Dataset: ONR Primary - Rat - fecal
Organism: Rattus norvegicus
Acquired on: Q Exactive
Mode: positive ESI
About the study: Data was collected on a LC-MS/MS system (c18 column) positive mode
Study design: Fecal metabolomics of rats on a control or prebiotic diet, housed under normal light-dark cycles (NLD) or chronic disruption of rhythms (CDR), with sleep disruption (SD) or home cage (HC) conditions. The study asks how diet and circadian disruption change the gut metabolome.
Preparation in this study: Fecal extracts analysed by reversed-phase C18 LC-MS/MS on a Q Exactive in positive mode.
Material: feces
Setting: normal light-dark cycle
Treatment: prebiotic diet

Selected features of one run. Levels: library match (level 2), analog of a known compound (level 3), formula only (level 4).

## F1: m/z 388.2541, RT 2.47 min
87.0443	3
89.0598	100	C4H9O2+ (*CCOCCO)
90.0631	2
133.0860	59	C6H13O3+ (*CCOCCOCCO)
134.0891	2
177.1122	16	C8H17O4+ (*CCOCCOCCOCCO)
371.2279	15	C16H35O9+ (NH3 lost)
372.2315	2
Octaethylene glycol, OCCOCCOCCOCCOCCOCCOCCOCCO; C16H34O9, [M+NH4]+. No standard was run. Class: Organooxygen compounds.
Ranked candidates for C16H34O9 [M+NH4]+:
  Octaethylene glycol, OCCOCCOCCOCCOCCOCCOCCOCCO: 90%
  not listed: 10%

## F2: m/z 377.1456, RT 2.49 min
57.0339	6	C3H5O+
69.0339	6	C4H5O+
86.0966	6
91.9121	3
99.0442	5	C5H7O2+
144.1133	4
172.0868	6	C10H10N3+
188.1098	3
216.0768	4	C11H10N3O2+
243.0880	100	C12H11N4O2+
244.0930	5
321.6782	3
333.4111	3
359.1374	3
377.1461	76	C17H21N4O6+ (precursor)
Level 3: C17H20N4O6 | [M+H]+ | Riboflavin or isomer | Cc1cc2nc3c(O)nc(=O)nc-3n(CC(O)C(O)C(O)CO)c2cc1C. Class: Pteridines and derivatives.

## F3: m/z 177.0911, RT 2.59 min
58.0656	6
79.0546	12	C6H7+ (C5H6O2 lost)
88.0217	11
91.0544	13	C7H7+ (C4H6O2 lost)
93.0703	11	C7H9+ (C4H4O2 lost)
105.0701	6	C8H9+ (C3H4O2 lost)
107.0495	6	C7H7O+ (C4H6O lost)
117.0698	38	C9H9+ (C2H4O2 lost)
119.0493	24	C8H7O+ (C3H6O lost)
121.0652	6	C8H9O+ (C3H4O lost)
121.1010	6	C9H13+ (C2O2 lost)
128.9509	7
131.0857	56	C10H11+ (CH2O2 lost)
131.9751	6
135.0805	11	C9H11O+ (C2H2O lost)
149.0964	80	C10H13O+ (CO lost)
159.0808	59	C11H11O+ (H2O lost)
177.0909	100	C11H13O2+ (precursor)
Ion C11H13O2+, likely [M+H]+ of C11H12O2; structure open.
Ranked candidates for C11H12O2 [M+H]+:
  tetracyclo[6.3.0.02,6.05,9]undecane-3,11-dione, O=C1CC2C3CC(=O)C4C3CC2C14: 6%
  2,3a,5,6,7,7a-hexahydro-1H-cyclopenta[a]pentalene-3,4-dione, O=C1CCC2=C1C1C(=O)CCC1C2: 4%
  not listed: 90%

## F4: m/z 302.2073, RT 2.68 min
55.9351	2
69.0705	3
72.9374	3
75.0557	4
86.0966	100	C5H12N+
87.0999	4
132.1021	8	C6H14NO2+
143.1181	40	C7H15N2O+
152.9642	2
171.1130	15	C8H15N2O2+
189.1236	8	C8H17N2O3+
220.9897	3
239.0001	27
244.0050	3
256.0039	3
257.0105	20
262.0156	4
280.0264	7
Ion C14H28N3O4+, likely [M+H]+ of C14H27N3O4; structure open.
Ranked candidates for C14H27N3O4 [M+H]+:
  Gly-Ile-Ile, CCC(C)C(NC(=O)C(NC(=O)CN)C(C)CC)C(=O)O: 17%
  Gly-Leu-Ile, CCC(C)C(NC(=O)C(CC(C)C)NC(=O)CN)C(=O)O: 5%
  Gly-Ile-Leu, CCC(C)C(NC(=O)CN)C(=O)NC(CC(C)C)C(=O)O: 4%
  not listed: 74%

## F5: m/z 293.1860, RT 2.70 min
68.9193	5
72.0812	37	C4H10N+
84.0811	9	C5H10N+
86.0967	25	C5H12N+
107.0494	31	C7H7O+
128.1070	91	C7H14NO+
139.0389	56	C7H7O3+
143.0710	9	C7H11O3+
145.1337	100	C7H17N2O+
206.1181	10	C12H16NO2+ (C4H9NO lost)
211.0339	7
220.1327	44	C13H18NO2+ (C3H7NO lost)
237.1605	28	C13H21N2O2+ (C3H4O lost)
243.0638	10
261.0753	44
293.1845	36	C16H25N2O3+ (precursor)
Ion C16H25N2O3+, likely [M+H]+ of C16H24N2O3; structure open.

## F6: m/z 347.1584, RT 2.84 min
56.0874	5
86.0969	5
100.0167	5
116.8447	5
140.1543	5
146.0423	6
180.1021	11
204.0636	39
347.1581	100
Unknown.

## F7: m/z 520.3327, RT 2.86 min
87.0442	9	C4H7O2+
89.0598	100	C4H9O2+ (*CCOCCO)
90.0633	2
131.0706	4	C6H11O3+
133.0860	60	C6H13O3+ (*CCOCCOCCO)
177.1123	15	C8H17O4+ (*CCOCCOCCOCCO)
503.3089	3	C22H47O12+ (NH3 lost)
Neutral formula C22H46O12 ([M+NH4]+); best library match undecaethylene glycol, SMILES C(COCCOCCOCCOCCO)OCCOCCOCCOCCOCCOCCO. (Organooxygen compounds)

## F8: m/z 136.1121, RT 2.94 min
55.0182	2
67.0548	2	C5H7+ (C4H7N lost)
69.9039	2
70.9423	3
74.0815	2
79.0544	4	C6H7+ (C3H7N lost)
81.0700	4	C6H9+ (C3H5N lost)
91.0543	10	C7H7+ (C2H7N lost)
91.9131	2
93.0698	8	C7H9+ (C2H5N lost)
107.0856	12	C8H11+ (CH3N lost)
109.0647	4
109.1013	5	C8H13+ (HCN lost)
117.9595	2
121.0886	9	C8H11N+•
136.1122	100	C9H14N+ (precursor)
Composition C9H14N+; not identified further.
